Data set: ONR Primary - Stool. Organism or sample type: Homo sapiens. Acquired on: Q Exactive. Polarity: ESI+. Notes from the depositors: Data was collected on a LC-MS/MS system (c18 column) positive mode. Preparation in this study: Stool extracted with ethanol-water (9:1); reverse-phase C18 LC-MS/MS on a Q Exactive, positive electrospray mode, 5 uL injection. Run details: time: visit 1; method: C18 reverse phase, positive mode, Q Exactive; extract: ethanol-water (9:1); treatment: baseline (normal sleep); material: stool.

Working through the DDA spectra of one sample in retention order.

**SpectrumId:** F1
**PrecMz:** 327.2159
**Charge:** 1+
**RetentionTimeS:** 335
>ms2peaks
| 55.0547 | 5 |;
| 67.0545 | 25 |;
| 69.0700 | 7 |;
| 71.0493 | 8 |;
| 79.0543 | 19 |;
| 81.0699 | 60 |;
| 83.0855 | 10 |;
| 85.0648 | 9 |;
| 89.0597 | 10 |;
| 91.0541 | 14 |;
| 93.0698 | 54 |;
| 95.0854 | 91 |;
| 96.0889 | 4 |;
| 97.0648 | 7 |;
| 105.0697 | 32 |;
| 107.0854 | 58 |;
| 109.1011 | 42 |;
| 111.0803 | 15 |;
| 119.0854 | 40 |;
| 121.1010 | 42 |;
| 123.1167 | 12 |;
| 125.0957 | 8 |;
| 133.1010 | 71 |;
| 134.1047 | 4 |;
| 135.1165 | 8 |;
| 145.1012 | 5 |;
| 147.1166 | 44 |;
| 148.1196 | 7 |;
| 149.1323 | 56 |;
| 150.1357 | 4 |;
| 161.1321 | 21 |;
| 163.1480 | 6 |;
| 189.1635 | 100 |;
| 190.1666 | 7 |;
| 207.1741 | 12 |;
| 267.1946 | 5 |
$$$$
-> Likely formula C18H30O5 ([M+H]+, ion C18H31O5+). Class: Prenol lipids. Confidence 0.95.
Peak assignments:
55.0547: C4H7+
67.0545: C5H7+
69.0700: C5H9+
71.0493: C4H7O+
79.0543: C6H7+
81.0699: C6H9+
83.0855: C6H11+
85.0648: C5H9O+
91.0541: C7H7+
93.0698: C7H9+
95.0854: C7H11+
97.0648: C6H9O+
105.0697: C8H9+
107.0854: C8H11+
109.1011: C8H13+
111.0803: C7H11O+
119.0854: C9H11+
121.1010: C9H13+
123.1167: C9H15+
125.0957: C8H13O+
135.1165: C10H15+
145.1012: C11H13+
147.1166: C11H15+
149.1323: C11H17+
161.1321: C12H17+
163.1480: C12H19+
189.1635: C14H21+
207.1741: C14H23O+
267.1946: C16H27O3+ (C2H4O2 lost)

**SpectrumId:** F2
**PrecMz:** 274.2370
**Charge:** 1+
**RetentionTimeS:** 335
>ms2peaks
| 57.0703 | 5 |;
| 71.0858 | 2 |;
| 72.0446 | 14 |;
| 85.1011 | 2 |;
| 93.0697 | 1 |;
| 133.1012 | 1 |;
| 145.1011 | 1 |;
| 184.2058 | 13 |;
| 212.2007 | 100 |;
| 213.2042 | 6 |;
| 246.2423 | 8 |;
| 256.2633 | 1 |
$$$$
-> Likely formula C15H31NO3 ([M+H]+, ion C15H32NO3+). Class: Carboxylic acids and derivatives. Confidence 0.96.
Peak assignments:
57.0703: C4H9+
72.0446: C3H6NO+
184.2058: C12H26N+ (C3H6O3 lost)
212.2007: C13H26NO+ (C2H6O2 lost)
246.2423: C14H32NO2+ (CO lost)

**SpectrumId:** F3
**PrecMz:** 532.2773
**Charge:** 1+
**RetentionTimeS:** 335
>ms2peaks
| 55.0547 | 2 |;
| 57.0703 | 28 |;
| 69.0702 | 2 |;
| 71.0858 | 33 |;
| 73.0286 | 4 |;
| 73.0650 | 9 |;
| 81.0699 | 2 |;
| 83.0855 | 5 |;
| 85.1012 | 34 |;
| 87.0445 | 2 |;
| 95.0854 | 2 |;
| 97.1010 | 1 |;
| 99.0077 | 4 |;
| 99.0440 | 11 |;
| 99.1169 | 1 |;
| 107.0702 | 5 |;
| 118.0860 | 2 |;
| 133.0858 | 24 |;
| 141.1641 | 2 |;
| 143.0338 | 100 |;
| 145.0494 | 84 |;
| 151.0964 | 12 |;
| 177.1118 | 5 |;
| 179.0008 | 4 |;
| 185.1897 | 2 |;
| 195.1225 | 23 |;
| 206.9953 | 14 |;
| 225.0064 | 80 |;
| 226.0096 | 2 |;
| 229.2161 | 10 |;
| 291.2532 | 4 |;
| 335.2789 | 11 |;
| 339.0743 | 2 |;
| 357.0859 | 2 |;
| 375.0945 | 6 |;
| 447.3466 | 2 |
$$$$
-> Likely formula C22H42O11S ([M+NH4]+, ion C22H46NO11S+). Class: Fatty Acyls. Confidence 0.94.
Peak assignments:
57.0703: C4H9+
71.0858: C5H11+
73.0650: C4H9O+
83.0855: C6H11+
85.1012: C6H13+
99.0077: C4H3O3+
99.0440: C5H7O2+
107.0702: C4H11O3+
143.0338: C6H7O4+
145.0494: C6H9O4+
151.0964: C6H15O4+
177.1118: C8H17O4+
179.0008: C5H7O5S+
195.1225: C8H19O5+
206.9953: C6H7O6S+
225.0064: C6H9O7S+
229.2161: C14H29O2+
335.2789: C18H39O5+
375.0945: C12H23O11S+

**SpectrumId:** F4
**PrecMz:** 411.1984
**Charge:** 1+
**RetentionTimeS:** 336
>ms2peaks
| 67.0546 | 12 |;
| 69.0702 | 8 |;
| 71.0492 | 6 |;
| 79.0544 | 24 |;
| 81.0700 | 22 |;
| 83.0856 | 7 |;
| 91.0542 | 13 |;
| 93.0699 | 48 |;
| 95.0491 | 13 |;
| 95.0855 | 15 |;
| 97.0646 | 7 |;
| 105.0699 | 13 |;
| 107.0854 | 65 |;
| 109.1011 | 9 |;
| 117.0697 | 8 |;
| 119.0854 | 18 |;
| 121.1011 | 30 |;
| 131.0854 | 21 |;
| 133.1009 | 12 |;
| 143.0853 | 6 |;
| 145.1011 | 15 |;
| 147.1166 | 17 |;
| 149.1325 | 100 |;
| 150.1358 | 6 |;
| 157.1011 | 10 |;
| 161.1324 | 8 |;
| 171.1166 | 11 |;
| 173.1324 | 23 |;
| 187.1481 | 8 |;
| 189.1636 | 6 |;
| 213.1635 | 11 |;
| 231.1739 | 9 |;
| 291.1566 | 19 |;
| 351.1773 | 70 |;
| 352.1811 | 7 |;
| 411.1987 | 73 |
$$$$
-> Likely formula C19H32O8 ([M+Na]+, ion C19H32NaO8+). Class: Carboxylic acids and derivatives. Confidence 0.94.
Peak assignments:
67.0546: C5H7+
69.0702: C5H9+
71.0492: C4H7O+
79.0544: C6H7+
81.0700: C6H9+
83.0856: C6H11+
91.0542: C7H7+
93.0699: C7H9+
95.0491: C6H7O+
95.0855: C7H11+
97.0646: C6H9O+
105.0699: C8H9+
107.0854: C8H11+
109.1011: C8H13+
117.0697: C9H9+
119.0854: C9H11+
121.1011: C9H13+
131.0854: C10H11+
143.0853: C11H11+
145.1011: C11H13+
147.1166: C11H15+
149.1325: C11H17+
157.1011: C12H13+
161.1324: C12H17+
171.1166: C13H15+
173.1324: C13H17+
187.1481: C14H19+
189.1636: C14H21+
213.1635: C16H21+
231.1739: C16H23O+
291.1566: C15H24NaO4+
351.1773: C17H28NaO6+ (C2H4O2 lost)
411.1987: C19H32NaO8+ precursor

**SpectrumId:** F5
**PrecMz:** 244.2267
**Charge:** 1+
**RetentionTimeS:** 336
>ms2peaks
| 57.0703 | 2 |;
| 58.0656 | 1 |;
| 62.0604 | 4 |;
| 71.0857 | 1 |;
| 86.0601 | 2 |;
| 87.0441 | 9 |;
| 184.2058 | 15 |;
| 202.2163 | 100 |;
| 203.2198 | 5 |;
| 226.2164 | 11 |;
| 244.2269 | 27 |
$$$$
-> Likely formula C14H29NO2 ([M+H]+, ion C14H30NO2+). Class: Carboxylic acids and derivatives. Confidence 0.99.
Candidates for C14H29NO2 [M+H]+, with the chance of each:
CCCCCCCCCCN(CCO)C(C)=O (in silico) 0.21
something else 0.79
Peak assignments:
87.0441: C4H7O2+
184.2058: C12H26N+ (C2H4O2 lost)
202.2163: C12H28NO+ (C2H2O lost)
226.2164: C14H28NO+ (H2O lost)
244.2269: C14H30NO2+ precursor

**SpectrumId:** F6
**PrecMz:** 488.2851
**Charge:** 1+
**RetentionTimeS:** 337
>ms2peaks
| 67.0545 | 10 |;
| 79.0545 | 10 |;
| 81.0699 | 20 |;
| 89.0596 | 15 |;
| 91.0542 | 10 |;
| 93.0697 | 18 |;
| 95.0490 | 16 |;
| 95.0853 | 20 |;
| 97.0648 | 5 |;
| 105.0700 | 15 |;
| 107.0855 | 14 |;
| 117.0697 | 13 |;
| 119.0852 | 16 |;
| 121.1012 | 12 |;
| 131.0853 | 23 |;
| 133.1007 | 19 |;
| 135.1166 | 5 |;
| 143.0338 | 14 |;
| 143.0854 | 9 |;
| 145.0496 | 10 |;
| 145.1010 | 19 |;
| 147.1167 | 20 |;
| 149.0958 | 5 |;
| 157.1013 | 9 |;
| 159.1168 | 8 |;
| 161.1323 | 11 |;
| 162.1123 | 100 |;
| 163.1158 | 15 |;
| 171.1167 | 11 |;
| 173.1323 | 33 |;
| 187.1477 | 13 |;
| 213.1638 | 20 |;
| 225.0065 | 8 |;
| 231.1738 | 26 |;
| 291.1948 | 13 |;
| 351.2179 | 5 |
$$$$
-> The ion is C24H42NO9+. Confidence 0.97.
Peak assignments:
67.0545: C5H7+
79.0545: C6H7+
81.0699: C6H9+
89.0596: C4H9O2+
91.0542: C7H7+
93.0697: C7H9+
95.0490: C6H7O+
95.0853: C7H11+
97.0648: C6H9O+
105.0700: C8H9+
107.0855: C8H11+
117.0697: C9H9+
119.0852: C9H11+
121.1012: C9H13+
131.0853: C10H11+
135.1166: C10H15+
143.0338: C6H7O4+
143.0854: C11H11+
145.0496: C6H9O4+
145.1010: C11H13+
147.1167: C11H15+
149.0958: C10H13O+
157.1013: C12H13+
159.1168: C12H15+
161.1323: C12H17+
162.1123: C7H16NO3+
171.1167: C13H15+
173.1323: C13H17+
187.1477: C14H19+
213.1638: C16H21+
231.1738: C16H23O+
291.1948: C18H27O3+

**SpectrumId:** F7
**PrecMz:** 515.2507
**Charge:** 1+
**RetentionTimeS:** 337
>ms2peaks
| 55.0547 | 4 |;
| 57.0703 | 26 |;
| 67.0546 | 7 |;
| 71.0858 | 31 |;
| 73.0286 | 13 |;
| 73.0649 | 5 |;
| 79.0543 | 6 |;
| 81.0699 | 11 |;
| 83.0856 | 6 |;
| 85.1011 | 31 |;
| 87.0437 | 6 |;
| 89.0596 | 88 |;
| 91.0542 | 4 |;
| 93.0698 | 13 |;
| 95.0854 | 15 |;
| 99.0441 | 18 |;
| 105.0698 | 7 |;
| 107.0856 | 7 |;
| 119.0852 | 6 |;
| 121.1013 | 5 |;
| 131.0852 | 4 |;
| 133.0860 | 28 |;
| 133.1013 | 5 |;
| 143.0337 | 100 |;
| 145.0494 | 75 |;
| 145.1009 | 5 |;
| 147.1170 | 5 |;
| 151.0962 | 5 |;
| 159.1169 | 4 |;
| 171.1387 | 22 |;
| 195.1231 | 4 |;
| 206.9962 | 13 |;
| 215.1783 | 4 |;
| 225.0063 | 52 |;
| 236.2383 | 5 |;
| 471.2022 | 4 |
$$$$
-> Likely formula C22H42O11S ([M+H]+, ion C22H43O11S+). Confidence 0.94.
Peak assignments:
55.0547: C4H7+
57.0703: C4H9+
67.0546: C5H7+
71.0858: C5H11+
73.0286: C3H5O2+
73.0649: C4H9O+
79.0543: C6H7+
81.0699: C6H9+
83.0856: C6H11+
85.1011: C6H13+
87.0437: C4H7O2+
89.0596: C4H9O2+
91.0542: C7H7+
93.0698: C7H9+
95.0854: C7H11+
99.0441: C5H7O2+
105.0698: C8H9+
107.0856: C8H11+
119.0852: C9H11+
121.1013: C9H13+
131.0852: C10H11+
143.0337: C6H7O4+
145.0494: C6H9O4+
145.1009: C11H13+
147.1170: C11H15+
151.0962: C6H15O4+
171.1387: C10H19O2+
195.1231: C8H19O5+
206.9962: C6H7O6S+
225.0063: C6H9O7S+

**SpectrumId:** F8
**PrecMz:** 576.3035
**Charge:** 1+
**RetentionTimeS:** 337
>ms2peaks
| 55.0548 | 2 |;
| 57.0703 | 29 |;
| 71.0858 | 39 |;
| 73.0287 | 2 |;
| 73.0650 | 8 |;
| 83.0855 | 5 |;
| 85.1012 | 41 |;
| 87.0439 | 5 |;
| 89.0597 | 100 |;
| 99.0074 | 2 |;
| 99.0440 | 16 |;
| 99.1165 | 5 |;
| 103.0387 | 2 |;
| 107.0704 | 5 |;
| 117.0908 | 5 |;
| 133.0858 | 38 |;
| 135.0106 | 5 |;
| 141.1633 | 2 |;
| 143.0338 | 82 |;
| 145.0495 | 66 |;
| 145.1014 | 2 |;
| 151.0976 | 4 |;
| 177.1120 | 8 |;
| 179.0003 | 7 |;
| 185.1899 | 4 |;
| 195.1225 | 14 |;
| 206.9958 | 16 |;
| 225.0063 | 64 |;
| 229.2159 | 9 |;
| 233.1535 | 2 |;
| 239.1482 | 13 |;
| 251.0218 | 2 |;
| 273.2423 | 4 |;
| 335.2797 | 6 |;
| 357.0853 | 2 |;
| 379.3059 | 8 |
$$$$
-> Likely formula C24H46O12S ([M+NH4]+, ion C24H50NO12S+). Confidence 0.94.
Peak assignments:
57.0703: C4H9+
71.0858: C5H11+
73.0650: C4H9O+
83.0855: C6H11+
85.1012: C6H13+
87.0439: C4H7O2+
89.0597: C4H9O2+
99.0440: C5H7O2+
99.1165: C7H15+
107.0704: C4H11O3+
117.0908: C6H13O2+
135.0106: C4H7O3S+
143.0338: C6H7O4+
145.0495: C6H9O4+
177.1120: C8H17O4+
179.0003: C5H7O5S+
185.1899: C12H25O+
195.1225: C8H19O5+
206.9958: C6H7O6S+
225.0063: C6H9O7S+
229.2159: C14H29O2+
239.1482: C10H23O6+
335.2797: C18H39O5+
379.3059: C20H43O6+

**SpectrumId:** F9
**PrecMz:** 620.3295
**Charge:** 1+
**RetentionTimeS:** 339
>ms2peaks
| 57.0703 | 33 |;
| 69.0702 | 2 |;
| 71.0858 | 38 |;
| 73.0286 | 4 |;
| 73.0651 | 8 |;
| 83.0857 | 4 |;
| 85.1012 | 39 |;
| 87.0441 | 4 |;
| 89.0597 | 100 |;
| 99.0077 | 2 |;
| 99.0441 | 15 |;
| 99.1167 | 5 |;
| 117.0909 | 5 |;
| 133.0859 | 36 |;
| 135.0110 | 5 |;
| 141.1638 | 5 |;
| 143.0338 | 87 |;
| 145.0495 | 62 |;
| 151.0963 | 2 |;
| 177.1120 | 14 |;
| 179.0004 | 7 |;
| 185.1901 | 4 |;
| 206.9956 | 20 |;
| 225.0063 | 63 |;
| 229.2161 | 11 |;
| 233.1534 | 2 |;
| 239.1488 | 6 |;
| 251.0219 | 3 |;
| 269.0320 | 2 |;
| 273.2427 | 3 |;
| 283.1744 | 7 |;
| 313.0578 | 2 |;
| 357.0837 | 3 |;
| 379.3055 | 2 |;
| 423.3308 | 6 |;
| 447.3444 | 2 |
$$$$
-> Likely formula C26H50O13S ([M+NH4]+, ion C26H54NO13S+). Class: Fatty Acyls. Confidence 0.96.
Candidates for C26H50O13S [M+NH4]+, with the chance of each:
CCCCCCCCCCOCCOCCOCCOCCOCCOCCOC(=O)C(CC(=O)O)S(=O)(=O)O (in silico) 0.06
CCCCCCCCCCOCCOCCOCCOCCOCCOCCOC(=O)CC(C(=O)O)S(=O)(=O)O (in silico) 0.05
something else 0.89
Peak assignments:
57.0703: C4H9+
71.0858: C5H11+
73.0286: C3H5O2+
73.0651: C4H9O+
83.0857: C6H11+
85.1012: C6H13+
87.0441: C4H7O2+
89.0597: C4H9O2+
99.0441: C5H7O2+
99.1167: C7H15+
117.0909: C6H13O2+
135.0110: C4H7O3S+
141.1638: C10H21+
143.0338: C6H7O4+
145.0495: C6H9O4+
177.1120: C8H17O4+
179.0004: C5H7O5S+
206.9956: C6H7O6S+
225.0063: C6H9O7S+
229.2161: C14H29O2+
239.1488: C10H23O6+
283.1744: C12H27O7+
423.3308: C22H47O7+

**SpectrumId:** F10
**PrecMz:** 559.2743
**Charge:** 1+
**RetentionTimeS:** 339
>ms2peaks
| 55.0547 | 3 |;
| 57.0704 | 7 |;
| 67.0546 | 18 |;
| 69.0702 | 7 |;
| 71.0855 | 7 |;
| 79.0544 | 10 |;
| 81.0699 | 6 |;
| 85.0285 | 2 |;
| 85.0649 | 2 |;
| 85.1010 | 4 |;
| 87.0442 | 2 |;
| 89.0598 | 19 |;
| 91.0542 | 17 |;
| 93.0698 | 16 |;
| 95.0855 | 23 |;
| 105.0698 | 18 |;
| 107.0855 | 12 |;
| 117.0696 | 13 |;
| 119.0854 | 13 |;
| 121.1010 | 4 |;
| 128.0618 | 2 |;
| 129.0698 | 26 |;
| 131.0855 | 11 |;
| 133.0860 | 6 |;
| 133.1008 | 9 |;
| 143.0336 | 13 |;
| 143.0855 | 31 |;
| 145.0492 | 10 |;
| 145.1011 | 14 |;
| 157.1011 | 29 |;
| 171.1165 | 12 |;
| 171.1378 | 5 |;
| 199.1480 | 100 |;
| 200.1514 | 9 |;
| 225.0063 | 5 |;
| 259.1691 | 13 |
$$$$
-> Ion formula probably C27H43O12+. Confidence 0.70.
Peak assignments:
57.0704: C4H9+
67.0546: C5H7+
69.0702: C5H9+
71.0855: C5H11+
79.0544: C6H7+
81.0699: C6H9+
89.0598: C4H9O2+
91.0542: C7H7+
93.0698: C7H9+
95.0855: C7H11+
105.0698: C8H9+
107.0855: C8H11+
117.0696: C9H9+
119.0854: C9H11+
121.1010: C9H13+
129.0698: C10H9+
131.0855: C10H11+
143.0336: C6H7O4+
143.0855: C11H11+
145.0492: C6H9O4+
145.1011: C11H13+
157.1011: C12H13+
171.1165: C13H15+
171.1378: C10H19O2+
199.1480: C15H19+
259.1691: C17H23O2+

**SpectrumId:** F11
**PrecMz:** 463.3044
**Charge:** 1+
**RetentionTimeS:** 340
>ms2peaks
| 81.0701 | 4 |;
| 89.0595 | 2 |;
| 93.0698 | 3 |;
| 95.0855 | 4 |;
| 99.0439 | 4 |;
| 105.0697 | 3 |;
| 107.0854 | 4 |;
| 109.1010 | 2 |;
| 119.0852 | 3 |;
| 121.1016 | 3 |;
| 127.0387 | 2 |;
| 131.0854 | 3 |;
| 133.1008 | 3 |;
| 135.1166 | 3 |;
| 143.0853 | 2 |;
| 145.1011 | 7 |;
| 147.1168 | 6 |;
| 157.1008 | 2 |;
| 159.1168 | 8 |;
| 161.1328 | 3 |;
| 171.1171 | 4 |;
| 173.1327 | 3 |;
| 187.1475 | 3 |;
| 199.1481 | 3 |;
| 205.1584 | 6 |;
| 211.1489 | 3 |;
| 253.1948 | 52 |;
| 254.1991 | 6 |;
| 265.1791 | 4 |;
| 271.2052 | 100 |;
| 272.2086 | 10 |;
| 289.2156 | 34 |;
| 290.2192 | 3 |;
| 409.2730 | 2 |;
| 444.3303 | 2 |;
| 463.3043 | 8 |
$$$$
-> Likely formula C27H42O6 ([M+H]+, ion C27H43O6+). Confidence 0.96.
Peak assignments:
81.0701: C6H9+
95.0855: C7H11+
99.0439: C5H7O2+
107.0854: C8H11+
145.1011: C11H13+
147.1168: C11H15+
159.1168: C12H15+
205.1584: C14H21O+
253.1948: C19H25+
271.2052: C19H27O+
289.2156: C19H29O2+
463.3043: C27H43O6+ precursor

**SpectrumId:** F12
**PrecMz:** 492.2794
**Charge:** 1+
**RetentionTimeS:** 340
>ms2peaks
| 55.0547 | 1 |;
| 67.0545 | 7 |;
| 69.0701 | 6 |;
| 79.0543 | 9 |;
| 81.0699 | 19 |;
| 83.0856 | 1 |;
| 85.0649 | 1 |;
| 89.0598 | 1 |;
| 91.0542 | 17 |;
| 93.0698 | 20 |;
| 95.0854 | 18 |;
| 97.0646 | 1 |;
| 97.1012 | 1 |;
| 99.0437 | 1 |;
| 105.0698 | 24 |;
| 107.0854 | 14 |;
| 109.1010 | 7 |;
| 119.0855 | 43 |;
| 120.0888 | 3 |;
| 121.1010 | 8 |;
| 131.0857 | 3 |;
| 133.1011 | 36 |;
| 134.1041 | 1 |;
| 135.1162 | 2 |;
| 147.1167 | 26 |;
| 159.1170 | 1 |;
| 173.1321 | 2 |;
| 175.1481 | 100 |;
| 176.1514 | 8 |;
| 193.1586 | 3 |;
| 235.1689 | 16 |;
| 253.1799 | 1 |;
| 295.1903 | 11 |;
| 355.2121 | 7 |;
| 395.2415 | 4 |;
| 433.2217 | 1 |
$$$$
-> Likely formula C23H38O10 ([M+NH4]+, ion C23H42NO10+). Class: Carboxylic acids and derivatives. Confidence 0.97.
Peak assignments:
67.0545: C5H7+
69.0701: C5H9+
79.0543: C6H7+
81.0699: C6H9+
91.0542: C7H7+
93.0698: C7H9+
95.0854: C7H11+
105.0698: C8H9+
107.0854: C8H11+
109.1010: C8H13+
119.0855: C9H11+
121.1010: C9H13+
147.1167: C11H15+
175.1481: C13H19+
235.1689: C15H23O2+
295.1903: C17H27O4+
355.2121: C19H31O6+

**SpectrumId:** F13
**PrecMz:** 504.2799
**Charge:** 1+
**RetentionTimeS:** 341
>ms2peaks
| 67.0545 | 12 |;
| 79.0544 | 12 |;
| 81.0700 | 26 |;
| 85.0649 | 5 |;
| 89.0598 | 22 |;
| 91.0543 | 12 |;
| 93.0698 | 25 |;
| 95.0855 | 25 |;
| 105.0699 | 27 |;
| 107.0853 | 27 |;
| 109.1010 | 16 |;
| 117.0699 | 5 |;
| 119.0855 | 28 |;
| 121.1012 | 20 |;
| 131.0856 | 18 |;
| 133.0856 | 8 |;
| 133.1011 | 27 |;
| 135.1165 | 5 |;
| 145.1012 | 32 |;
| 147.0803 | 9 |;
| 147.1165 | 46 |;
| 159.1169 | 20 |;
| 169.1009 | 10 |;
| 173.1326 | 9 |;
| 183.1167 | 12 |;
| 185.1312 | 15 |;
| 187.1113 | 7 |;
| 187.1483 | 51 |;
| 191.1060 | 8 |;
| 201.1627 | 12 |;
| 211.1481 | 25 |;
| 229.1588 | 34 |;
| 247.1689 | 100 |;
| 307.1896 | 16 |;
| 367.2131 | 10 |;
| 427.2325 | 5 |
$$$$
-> Likely formula C24H38O10 ([M+NH4]+, ion C24H42NO10+). Confidence 0.99.
Peak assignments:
67.0545: C5H7+
79.0544: C6H7+
81.0700: C6H9+
85.0649: C5H9O+
89.0598: C4H9O2+
91.0543: C7H7+
93.0698: C7H9+
95.0855: C7H11+
105.0699: C8H9+
107.0853: C8H11+
109.1010: C8H13+
117.0699: C9H9+
119.0855: C9H11+
121.1012: C9H13+
131.0856: C10H11+
135.1165: C10H15+
145.1012: C11H13+
147.0803: C10H11O+
147.1165: C11H15+
159.1169: C12H15+
169.1009: C13H13+
173.1326: C13H17+
183.1167: C14H15+
187.1113: C13H15O+
187.1483: C14H19+
191.1060: C12H15O2+
201.1627: C15H21+
211.1481: C16H19+
229.1588: C16H21O+
247.1689: C16H23O2+
307.1896: C18H27O4+
427.2325: C22H35O8+ (C2H7NO2 lost)

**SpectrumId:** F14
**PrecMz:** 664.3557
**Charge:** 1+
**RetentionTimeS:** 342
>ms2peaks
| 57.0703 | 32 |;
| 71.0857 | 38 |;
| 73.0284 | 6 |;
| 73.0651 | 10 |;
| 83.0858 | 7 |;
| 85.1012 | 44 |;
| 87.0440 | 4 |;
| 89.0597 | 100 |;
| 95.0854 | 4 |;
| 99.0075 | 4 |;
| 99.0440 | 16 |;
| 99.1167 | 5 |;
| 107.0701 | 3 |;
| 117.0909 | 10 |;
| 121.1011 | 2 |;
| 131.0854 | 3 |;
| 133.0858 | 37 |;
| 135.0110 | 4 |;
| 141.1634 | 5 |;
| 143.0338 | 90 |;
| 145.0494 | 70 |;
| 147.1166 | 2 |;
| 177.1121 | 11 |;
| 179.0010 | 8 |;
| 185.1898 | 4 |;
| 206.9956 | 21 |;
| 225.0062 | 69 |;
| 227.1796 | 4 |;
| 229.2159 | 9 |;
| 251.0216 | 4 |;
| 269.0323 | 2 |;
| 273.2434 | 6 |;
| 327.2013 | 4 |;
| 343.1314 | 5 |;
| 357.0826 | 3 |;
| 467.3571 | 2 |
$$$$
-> Likely formula C28H54O14S ([M+NH4]+, ion C28H58NO14S+). Class: Fatty Acyls. Confidence 0.93.
Candidates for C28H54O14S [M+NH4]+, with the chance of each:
CCCCCCCCCCOCCOCCOCCOCCOCCOCCOCCOC(=O)CC(C(=O)O)S(=O)(=O)O (in silico) 0.05
CCCCCCCCCCOCCOCCOCCOCCOCCOCCOCCOC(=O)C(CC(=O)O)S(=O)(=O)O (in silico) 0.05
something else 0.90
Peak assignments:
57.0703: C4H9+
71.0857: C5H11+
73.0284: C3H5O2+
73.0651: C4H9O+
83.0858: C6H11+
85.1012: C6H13+
89.0597: C4H9O2+
99.0075: C4H3O3+
99.0440: C5H7O2+
99.1167: C7H15+
117.0909: C6H13O2+
141.1634: C10H21+
143.0338: C6H7O4+
145.0494: C6H9O4+
177.1121: C8H17O4+
179.0010: C5H7O5S+
206.9956: C6H7O6S+
225.0062: C6H9O7S+
229.2159: C14H29O2+
251.0216: C8H11O7S+
327.2013: C14H31O8+

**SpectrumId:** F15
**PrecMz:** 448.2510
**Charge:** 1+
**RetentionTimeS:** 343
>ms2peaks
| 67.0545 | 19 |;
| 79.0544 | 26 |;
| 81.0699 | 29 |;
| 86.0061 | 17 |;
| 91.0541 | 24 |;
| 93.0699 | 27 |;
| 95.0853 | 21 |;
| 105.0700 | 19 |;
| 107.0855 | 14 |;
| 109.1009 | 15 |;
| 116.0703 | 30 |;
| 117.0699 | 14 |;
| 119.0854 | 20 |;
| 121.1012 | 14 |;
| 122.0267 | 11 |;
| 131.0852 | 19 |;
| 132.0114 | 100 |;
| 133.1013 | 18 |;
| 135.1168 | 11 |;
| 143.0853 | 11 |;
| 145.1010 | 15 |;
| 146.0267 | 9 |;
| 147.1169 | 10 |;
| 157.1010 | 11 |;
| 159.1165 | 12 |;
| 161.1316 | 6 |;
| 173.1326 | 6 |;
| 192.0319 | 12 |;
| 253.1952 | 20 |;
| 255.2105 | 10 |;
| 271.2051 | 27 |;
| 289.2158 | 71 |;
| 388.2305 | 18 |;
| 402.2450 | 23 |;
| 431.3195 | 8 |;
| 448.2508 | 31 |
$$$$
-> Ion C25H38NO4S+; neutral C25H37NO4S, RDBE 8; structure open.
Peak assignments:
67.0545: C5H7+
79.0544: C6H7+
81.0699: C6H9+
86.0061: C3H4NS+
91.0541: C7H7+
93.0699: C7H9+
95.0853: C7H11+
105.0700: C8H9+
107.0855: C8H11+
109.1009: C8H13+
116.0703: C5H10NO2+
117.0699: C9H9+
119.0854: C9H11+
121.1012: C9H13+
122.0267: C3H8NO2S+
131.0852: C10H11+
132.0114: C4H6NO2S+
135.1168: C10H15+
143.0853: C11H11+
145.1010: C11H13+
146.0267: C5H8NO2S+
147.1169: C11H15+
157.1010: C12H13+
159.1165: C12H15+
161.1316: C12H17+
173.1326: C13H17+
192.0319: C6H10NO4S+
253.1952: C19H25+
255.2105: C19H27+
271.2051: C19H27O+
289.2158: C19H29O2+
388.2305: C23H34NO2S+ (C2H4O2 lost)
402.2450: C24H36NO2S+ (CH2O2 lost)
448.2508: C25H38NO4S+ precursor

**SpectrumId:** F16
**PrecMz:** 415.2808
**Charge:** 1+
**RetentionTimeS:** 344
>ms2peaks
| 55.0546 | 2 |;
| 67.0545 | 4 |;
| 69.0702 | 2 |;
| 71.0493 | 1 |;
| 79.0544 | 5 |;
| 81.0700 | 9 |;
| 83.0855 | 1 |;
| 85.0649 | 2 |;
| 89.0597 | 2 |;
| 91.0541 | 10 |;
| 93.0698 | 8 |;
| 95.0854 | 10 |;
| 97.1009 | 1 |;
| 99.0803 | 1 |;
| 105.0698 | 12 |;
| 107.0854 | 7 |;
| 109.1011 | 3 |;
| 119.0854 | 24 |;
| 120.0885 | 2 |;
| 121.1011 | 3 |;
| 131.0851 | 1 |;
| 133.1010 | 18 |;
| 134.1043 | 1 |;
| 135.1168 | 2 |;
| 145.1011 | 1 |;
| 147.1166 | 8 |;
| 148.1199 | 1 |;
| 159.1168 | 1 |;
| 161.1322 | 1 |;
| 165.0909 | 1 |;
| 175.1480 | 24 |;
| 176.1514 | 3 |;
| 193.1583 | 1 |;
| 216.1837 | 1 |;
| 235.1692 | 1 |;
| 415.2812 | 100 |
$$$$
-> Likely formula C24H40O4 ([M+Na]+, ion C24H40NaO4+). Confidence 0.97.
Peak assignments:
55.0546: C4H7+
67.0545: C5H7+
69.0702: C5H9+
71.0493: C4H7O+
79.0544: C6H7+
81.0700: C6H9+
83.0855: C6H11+
85.0649: C5H9O+
91.0541: C7H7+
93.0698: C7H9+
95.0854: C7H11+
105.0698: C8H9+
107.0854: C8H11+
109.1011: C8H13+
119.0854: C9H11+
121.1011: C9H13+
131.0851: C10H11+
135.1168: C10H15+
145.1011: C11H13+
147.1166: C11H15+
161.1322: C12H17+
165.0909: C10H13O2+
175.1480: C13H19+
193.1583: C13H21O+
235.1692: C15H23O2+
415.2812: C24H40NaO4+ precursor

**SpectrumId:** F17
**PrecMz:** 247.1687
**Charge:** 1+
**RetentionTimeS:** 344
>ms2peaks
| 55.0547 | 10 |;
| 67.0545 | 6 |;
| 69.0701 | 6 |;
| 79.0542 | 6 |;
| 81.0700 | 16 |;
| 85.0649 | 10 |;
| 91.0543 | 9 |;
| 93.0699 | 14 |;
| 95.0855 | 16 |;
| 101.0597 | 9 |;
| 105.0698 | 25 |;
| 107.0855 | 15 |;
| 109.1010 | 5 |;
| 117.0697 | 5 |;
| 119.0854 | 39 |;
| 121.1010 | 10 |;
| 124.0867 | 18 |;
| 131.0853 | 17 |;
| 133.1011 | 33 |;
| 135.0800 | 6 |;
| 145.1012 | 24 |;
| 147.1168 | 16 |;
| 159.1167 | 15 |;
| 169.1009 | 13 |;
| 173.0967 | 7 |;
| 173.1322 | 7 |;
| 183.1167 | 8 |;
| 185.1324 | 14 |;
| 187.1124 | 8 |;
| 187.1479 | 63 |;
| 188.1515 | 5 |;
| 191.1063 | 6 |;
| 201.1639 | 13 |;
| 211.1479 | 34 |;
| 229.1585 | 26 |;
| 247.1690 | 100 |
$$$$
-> The ion is C16H23O2+. Confidence 1.00. May be an in-source fragment of F13.
Peak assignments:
55.0547: C4H7+
67.0545: C5H7+
69.0701: C5H9+
79.0542: C6H7+
81.0700: C6H9+
85.0649: C5H9O+
91.0543: C7H7+
93.0699: C7H9+
95.0855: C7H11+
101.0597: C5H9O2+
105.0698: C8H9+
107.0855: C8H11+
109.1010: C8H13+
117.0697: C9H9+
119.0854: C9H11+
121.1010: C9H13+
131.0853: C10H11+
135.0800: C9H11O+
145.1012: C11H13+
147.1168: C11H15+
159.1167: C12H15+ (C4H8O2 lost)
169.1009: C13H13+ (C3H10O2 lost)
173.0967: C12H13O+ (C4H10O lost)
173.1322: C13H17+ (C3H6O2 lost)
183.1167: C14H15+ (C2H8O2 lost)
185.1324: C14H17+ (C2H6O2 lost)
187.1124: C13H15O+ (C3H8O lost)
187.1479: C14H19+ (C2H4O2 lost)
191.1063: C12H15O2+ (C4H8 lost)
201.1639: C15H21+ (CH2O2 lost)
211.1479: C16H19+ (2 H2O lost)
229.1585: C16H21O+ (H2O lost)
247.1690: C16H23O2+ precursor

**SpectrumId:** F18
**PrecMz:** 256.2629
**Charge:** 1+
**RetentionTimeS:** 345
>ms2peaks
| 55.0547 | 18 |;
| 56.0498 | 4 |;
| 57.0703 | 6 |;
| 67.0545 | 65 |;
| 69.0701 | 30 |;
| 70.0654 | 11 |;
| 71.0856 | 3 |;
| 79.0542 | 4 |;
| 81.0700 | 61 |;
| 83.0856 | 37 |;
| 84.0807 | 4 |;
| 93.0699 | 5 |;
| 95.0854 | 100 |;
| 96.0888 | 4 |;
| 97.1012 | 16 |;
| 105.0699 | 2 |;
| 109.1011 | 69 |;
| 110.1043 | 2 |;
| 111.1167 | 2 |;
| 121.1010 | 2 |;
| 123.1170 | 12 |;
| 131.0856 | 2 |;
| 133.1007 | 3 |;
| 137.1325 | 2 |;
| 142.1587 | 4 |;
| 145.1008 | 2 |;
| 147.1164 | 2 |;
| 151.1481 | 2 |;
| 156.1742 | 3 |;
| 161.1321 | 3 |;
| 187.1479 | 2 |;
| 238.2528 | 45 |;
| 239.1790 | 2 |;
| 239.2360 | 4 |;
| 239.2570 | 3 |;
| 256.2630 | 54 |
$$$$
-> The ion is C16H34NO+. May be an in-source fragment. Confidence 1.00.
Peak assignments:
55.0547: C4H7+
56.0498: C3H6N+
57.0703: C4H9+
67.0545: C5H7+
69.0701: C5H9+
70.0654: C4H8N+
81.0700: C6H9+
83.0856: C6H11+
93.0699: C7H9+
95.0854: C7H11+
97.1012: C7H13+
109.1011: C8H13+
123.1170: C9H15+
238.2528: C16H32N+ (H2O lost)
256.2630: C16H34NO+ precursor
